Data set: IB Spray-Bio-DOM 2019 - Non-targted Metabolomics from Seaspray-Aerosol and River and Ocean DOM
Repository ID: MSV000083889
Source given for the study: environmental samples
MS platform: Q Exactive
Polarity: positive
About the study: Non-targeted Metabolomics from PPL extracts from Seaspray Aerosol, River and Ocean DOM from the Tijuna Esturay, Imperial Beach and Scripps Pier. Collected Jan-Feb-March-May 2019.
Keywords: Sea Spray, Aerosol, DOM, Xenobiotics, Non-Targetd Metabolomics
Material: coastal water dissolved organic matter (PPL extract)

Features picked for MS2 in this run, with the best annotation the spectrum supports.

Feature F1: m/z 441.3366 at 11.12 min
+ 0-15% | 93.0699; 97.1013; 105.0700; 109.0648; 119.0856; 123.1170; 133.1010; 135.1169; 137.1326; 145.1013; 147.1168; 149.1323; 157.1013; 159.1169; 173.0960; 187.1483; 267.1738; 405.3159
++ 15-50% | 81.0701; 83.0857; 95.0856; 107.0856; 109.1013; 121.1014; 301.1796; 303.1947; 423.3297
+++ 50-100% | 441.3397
Not annotated.

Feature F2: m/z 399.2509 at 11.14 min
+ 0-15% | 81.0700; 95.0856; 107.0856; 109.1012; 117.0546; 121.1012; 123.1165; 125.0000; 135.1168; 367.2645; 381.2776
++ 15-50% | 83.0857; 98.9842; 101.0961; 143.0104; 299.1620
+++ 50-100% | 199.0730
Formula C18H39O7P, ion [M+H]+. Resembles Tri(butoxyethyl)phosphate (CCCCOCCOP(=O)(OCCOCCCC)OCCOCCCC) but not peak for peak; possibly an isomer. (Organic acids and derivatives / Organic phosphoric acids and derivatives).
Peak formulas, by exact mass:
- 83.0857 C6H11+
- 98.9842 H4O4P+
- 101.0961 C6H13O+
- 125.0000 C2H6O4P+
- 143.0104 C2H8O5P+
- 199.0730 C6H16O5P+
- 299.1620 C12H28O6P+

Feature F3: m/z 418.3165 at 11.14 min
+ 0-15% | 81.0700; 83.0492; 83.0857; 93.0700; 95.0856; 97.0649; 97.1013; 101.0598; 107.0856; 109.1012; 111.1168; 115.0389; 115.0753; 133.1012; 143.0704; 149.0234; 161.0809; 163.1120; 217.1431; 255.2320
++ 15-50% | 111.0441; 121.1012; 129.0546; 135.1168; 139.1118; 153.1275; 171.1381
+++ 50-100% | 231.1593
C22H44NO6+; most likely C22H40O6 as [M+NH4]+. No structure assigned.
Peak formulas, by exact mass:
- 81.0700 C6H9+
- 83.0492 C5H7O+
- 83.0857 C6H11+
- 93.0700 C7H9+
- 95.0856 C7H11+
- 97.0649 C6H9O+
- 97.1013 C7H13+
- 101.0598 C5H9O2+
- 107.0856 C8H11+
- 109.1012 C8H13+
- 111.0441 C6H7O2+
- 111.1168 C8H15+
- 115.0389 C5H7O3+
- 115.0753 C6H11O2+
- 121.1012 C9H13+
- 129.0546 C6H9O3+
- 133.1012 C10H13+
- 135.1168 C10H15+
- 139.1118 C9H15O+
- 143.0704 C7H11O3+
- 149.0234 C8H5O3+
- 153.1275 C10H17O+
- 161.0809 C7H13O4+
- 163.1120 C11H15O+
- 171.1381 C10H19O2+
- 217.1431 C11H21O4+
- 231.1593 C12H23O4+
- 255.2320 C16H31O2+

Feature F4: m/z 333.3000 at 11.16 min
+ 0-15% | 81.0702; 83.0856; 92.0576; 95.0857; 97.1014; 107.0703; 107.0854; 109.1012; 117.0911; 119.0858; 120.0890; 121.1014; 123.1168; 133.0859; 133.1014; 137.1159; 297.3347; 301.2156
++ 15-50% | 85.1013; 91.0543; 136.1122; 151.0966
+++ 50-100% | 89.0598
C19H41O4+; most likely C19H40O4 as [M+H]+. No structure assigned. Likely class: Organooxygen compounds.
Chance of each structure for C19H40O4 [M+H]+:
- 2-[2-(2-tridecoxyethoxy)ethoxy]ethanol, CCCCCCCCCCCCCOCCOCCOCCO: 51%
- not listed: 49%
Peak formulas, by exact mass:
- 81.0702 C6H9+
- 83.0856 C6H11+
- 85.1013 C6H13+
- 91.0543 C7H7+
- 95.0857 C7H11+
- 97.1014 C7H13+
- 107.0703 C4H11O3+
- 107.0854 C8H11+
- 109.1012 C8H13+
- 117.0911 C6H13O2+
- 119.0858 C9H11+
- 121.1014 C9H13+
- 123.1168 C9H15+
- 133.1014 C10H13+
- 151.0966 C6H15O4+

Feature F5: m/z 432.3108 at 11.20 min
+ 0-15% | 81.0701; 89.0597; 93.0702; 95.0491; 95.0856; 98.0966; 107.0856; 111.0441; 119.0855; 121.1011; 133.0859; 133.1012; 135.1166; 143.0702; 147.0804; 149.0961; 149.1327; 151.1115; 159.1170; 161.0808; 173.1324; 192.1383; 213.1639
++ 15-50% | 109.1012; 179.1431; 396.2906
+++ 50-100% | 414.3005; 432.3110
Ion formula C26H42NO4+; adduct and structure open.
Peak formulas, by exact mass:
- 81.0701 C6H9+
- 93.0702 C7H9+
- 95.0491 C6H7O+
- 95.0856 C7H11+
- 98.0966 C6H12N+
- 107.0856 C8H11+
- 109.1012 C8H13+
- 111.0441 C6H7O2+
- 119.0855 C9H11+
- 121.1011 C9H13+
- 133.1012 C10H13+
- 135.1166 C10H15+
- 143.0702 C7H11O3+
- 147.0804 C10H11O+
- 149.0961 C10H13O+
- 149.1327 C11H17+
- 151.1115 C10H15O+
- 159.1170 C12H15+
- 161.0808 C7H13O4+
- 173.1324 C13H17+
- 179.1431 C12H19O+
- 192.1383 C12H18NO+
- 213.1639 C16H21+
- 396.2906 C26H38NO2+ (loss of 2 H2O)
- 414.3005 C26H40NO3+ (loss of H2O)
- 432.3110 C26H42NO4+ (precursor)
